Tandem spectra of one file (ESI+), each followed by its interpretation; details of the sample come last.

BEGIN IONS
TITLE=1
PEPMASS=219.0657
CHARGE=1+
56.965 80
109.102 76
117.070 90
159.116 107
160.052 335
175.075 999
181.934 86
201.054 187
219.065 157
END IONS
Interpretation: Ion C12H11O4+, likely [M+H]+ of C12H10O4; structure open. Likely class: Naphthalenes. (p = 0.98). Eluted at 3.0 min.
Ranked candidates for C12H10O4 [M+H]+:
  COc1cc(C(=O)O)cc2cccc(O)c12: 9%
  6-hydroxy-4-methoxynaphthalene-2-carboxylic acid, COc1cc(C(=O)O)cc2ccc(O)cc12: 3%
  something else: 88%
Annotated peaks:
  117.070 C9H9+
  160.052 C10H8O2+•
  175.075 C11H11O2+
  201.054 C12H9O3+
  219.065 precursor

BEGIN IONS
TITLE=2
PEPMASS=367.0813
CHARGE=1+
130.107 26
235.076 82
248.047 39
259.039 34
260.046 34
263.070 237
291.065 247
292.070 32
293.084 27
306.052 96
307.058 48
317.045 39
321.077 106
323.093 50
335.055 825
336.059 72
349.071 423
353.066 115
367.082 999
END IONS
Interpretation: Composition C20H15O7+; not identified further. (p = 1.00). Eluted at 3.3 min.
Annotated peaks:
  235.076 C16H11O2+
  263.070 C17H11O3+
  291.065 C18H11O4+
  306.052 C18H10O5+•
  321.077 C19H13O5+
  323.093 C19H15O5+
  335.055 C19H11O6+
  349.071 C20H13O6+
  353.066 C19H13O7+
  367.082 precursor

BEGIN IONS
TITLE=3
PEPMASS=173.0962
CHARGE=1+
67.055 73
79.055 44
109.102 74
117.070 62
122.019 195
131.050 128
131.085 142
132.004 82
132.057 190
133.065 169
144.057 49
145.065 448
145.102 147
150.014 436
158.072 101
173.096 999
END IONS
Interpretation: Composition C12H13O+; not identified further. (p = 0.98). Eluted at 3.6 min.
Annotated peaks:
  67.055 C5H7+
  79.055 C6H7+
  117.070 C9H9+
  131.050 C9H7O+
  131.085 C10H11+
  132.057 C9H8O+•
  133.065 C9H9O+
  144.057 C10H8O+•
  145.065 C10H9O+
  145.102 C11H13+
  158.072 C11H10O+•
  173.096 precursor

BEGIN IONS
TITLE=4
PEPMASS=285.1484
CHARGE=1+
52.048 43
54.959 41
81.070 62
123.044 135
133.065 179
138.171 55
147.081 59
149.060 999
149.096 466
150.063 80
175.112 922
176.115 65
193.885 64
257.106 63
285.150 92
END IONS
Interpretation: Composition C18H21O3+; not identified further. (p = 1.00). Eluted at 3.8 min.
Annotated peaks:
  81.070 C6H9+
  123.044 C7H7O2+
  133.065 C9H9O+
  147.081 C10H11O+
  149.060 C9H9O2+
  149.096 C10H13O+
  175.112 C12H15O+
  285.150 precursor

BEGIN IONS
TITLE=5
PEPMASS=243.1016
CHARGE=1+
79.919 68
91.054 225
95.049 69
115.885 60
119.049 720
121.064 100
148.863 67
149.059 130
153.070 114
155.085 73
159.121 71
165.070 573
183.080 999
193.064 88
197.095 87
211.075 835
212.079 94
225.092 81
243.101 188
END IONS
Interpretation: Level 3: related to the [M+H]+ ion of Rhapontigenin, COc1ccc(C=Cc2cc(O)cc(O)c2)cc1O, with -O (-15.9949 Da). So [M+H]+ of C15H14O3. Reads as one oxygen fewer (a deoxy form). The formula is firmer than the structure. Eluted at 3.9 min.
Annotated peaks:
  91.054 C7H7+
  95.049 C6H7O+
  119.049 C8H7O+
  121.064 C8H9O+
  149.059 C9H9O2+
  153.070 C12H9+
  155.085 C12H11+
  165.070 C13H9+
  183.080 C13H11O+
  193.064 C14H9O+
  211.075 C14H11O2+
  225.092 C15H13O2+
  243.101 precursor

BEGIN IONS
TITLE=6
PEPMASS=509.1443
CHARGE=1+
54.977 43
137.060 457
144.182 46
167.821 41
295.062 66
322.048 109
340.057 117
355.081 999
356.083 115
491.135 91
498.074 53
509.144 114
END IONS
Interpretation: Composition C27H25O10+; not identified further. (p = 0.98). Eluted at 4.0 min.
Annotated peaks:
  137.060 C8H9O2+
  322.048 C18H10O6+•
  340.057 C18H12O7+•
  355.081 C19H15O7+
  491.135 C27H23O9+
  509.144 precursor

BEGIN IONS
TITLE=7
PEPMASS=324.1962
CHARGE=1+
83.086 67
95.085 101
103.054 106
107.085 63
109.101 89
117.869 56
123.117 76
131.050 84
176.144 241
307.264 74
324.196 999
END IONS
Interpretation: Tentative composition C21H26NO2+. (p = 0.70). Eluted at 4.4 min.
Ranked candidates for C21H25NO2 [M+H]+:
  [2-(diethylamino)-1-phenylethyl] (E)-3-phenylprop-2-enoate, CCN(CC)CC(OC(=O)C=Cc1ccccc1)c1ccccc1: 12%
  something else: 88%
Annotated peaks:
  83.086 C6H11+
  95.085 C7H11+
  103.054 C8H7+
  107.085 C8H11+
  109.101 C8H13+
  123.117 C9H15+
  131.050 C9H7O+
  176.144 C12H18N+
  324.196 precursor

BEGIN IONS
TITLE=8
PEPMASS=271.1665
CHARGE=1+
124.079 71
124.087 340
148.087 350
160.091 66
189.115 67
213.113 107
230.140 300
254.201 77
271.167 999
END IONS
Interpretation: Composition C14H19N6+; not identified further. This ion alone may not settle the call. (p = 0.97). Eluted at 11.9 min.
Annotated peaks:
  124.087 C6H10N3+
  148.087 C8H10N3+
  189.115 C10H13N4+
  213.113 C12H13N4+
  230.140 C12H16N5+
  271.167 precursor

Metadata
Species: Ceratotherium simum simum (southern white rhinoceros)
Instrument: Q Exactive
Preparation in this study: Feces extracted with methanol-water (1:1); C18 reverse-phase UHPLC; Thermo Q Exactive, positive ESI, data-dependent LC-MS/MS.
Sample: health: healthy; setting: zoo; sex: female; method: C18 reverse phase, positive ESI, Q Exactive; latitude and longitude as deposited: 32.88 N, 117.23 W; material: feces; extract: methanol-water (1:1)
Study: SD Zoo - Rhino fecal samples 2019
